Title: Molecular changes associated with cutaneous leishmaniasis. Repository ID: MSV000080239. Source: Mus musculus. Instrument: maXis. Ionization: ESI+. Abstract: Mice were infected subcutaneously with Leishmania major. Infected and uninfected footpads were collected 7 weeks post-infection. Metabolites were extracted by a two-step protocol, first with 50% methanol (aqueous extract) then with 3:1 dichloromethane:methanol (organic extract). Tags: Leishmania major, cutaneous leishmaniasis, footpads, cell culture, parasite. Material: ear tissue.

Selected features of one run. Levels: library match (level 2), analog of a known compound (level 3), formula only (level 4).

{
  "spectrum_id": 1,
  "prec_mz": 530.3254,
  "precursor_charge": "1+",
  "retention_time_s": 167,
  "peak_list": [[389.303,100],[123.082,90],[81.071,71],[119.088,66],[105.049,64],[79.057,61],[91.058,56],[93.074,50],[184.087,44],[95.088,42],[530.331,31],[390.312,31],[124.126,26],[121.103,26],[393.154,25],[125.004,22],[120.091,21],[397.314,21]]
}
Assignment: Fragments are those of a lysophosphatidylethanolamine. Mass fits LPE 22:4, C27H48NO7P, as [M+H]+.
Annotated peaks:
- 389.303: C25H41O3+
- 390.312: C21H45NO3P+
- 530.331: C27H49NO7P+ (precursor)

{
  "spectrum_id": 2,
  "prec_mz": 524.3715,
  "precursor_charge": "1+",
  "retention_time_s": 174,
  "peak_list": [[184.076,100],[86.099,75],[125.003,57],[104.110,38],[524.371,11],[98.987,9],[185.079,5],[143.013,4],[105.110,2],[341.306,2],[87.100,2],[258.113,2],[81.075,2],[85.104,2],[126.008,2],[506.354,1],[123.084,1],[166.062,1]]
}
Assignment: LPC 18:0, C26H54NO7P, [M+H]+ (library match). The spectrum does not separate it from LPC 18:0 or its isomer PC O-18:0.
Annotated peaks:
- 184.076: C12H10NO+
- 341.306: C21H41O3+
- 524.371: C26H55NO7P+ (precursor)

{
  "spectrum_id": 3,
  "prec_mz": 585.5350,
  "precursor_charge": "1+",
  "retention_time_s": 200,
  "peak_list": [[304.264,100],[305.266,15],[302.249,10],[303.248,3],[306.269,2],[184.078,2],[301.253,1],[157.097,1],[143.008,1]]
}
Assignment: The ion is C36H70N2NaO2+.
Annotated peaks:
- 302.249: C20H32NO+

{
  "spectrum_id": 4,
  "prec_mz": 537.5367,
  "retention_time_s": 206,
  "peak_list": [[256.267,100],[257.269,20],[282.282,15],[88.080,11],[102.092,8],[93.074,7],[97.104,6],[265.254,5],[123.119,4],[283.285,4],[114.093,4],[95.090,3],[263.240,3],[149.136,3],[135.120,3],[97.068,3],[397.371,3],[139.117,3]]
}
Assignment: Unassigned.

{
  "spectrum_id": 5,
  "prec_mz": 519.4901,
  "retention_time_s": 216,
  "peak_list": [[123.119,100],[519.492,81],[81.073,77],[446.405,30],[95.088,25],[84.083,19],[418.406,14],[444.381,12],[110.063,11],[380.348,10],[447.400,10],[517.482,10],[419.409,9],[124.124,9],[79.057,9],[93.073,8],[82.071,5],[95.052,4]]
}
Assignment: Unknown.

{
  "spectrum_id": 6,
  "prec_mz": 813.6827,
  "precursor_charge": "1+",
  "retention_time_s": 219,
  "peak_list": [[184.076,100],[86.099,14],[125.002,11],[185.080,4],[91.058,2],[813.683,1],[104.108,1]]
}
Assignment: Lipid SM 42:2;O2 (C47H93N2O6P, [M+H]+); chains and positions are not fixed.
Annotated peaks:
- 184.076: C12H10NO+
- 813.683: C47H94N2O6P+ (precursor)

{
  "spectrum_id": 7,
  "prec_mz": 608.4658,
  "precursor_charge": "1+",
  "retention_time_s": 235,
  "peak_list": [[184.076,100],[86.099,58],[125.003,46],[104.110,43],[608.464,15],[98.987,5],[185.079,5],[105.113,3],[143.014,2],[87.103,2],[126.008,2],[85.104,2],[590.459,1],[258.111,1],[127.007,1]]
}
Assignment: Lipid LPC 24:0 (C32H66NO7P, [M+H]+), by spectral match. The spectrum gives chain length, not branching or attachment site. Compound class: lysophosphatidylcholine.
Annotated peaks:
- 184.076: C12H10NO+
- 608.464: C32H67NO7P+ (precursor)

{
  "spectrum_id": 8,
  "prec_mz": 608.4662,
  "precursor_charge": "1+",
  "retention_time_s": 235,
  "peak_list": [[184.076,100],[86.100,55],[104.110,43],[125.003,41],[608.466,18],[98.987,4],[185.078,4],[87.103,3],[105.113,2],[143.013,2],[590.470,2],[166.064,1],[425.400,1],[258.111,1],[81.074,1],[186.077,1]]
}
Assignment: [M+H]+ of LPC 24:0, C32H66NO7P; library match, given at the level the spectrum supports. The spectrum gives chain length, not branching or attachment site. Compound class: lysophosphatidylcholine.
Annotated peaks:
- 184.076: C12H10NO+
- 186.077: C8H12NO4+
- 258.111: C8H21NO6P+
- 608.466: C32H67NO7P+ (precursor)
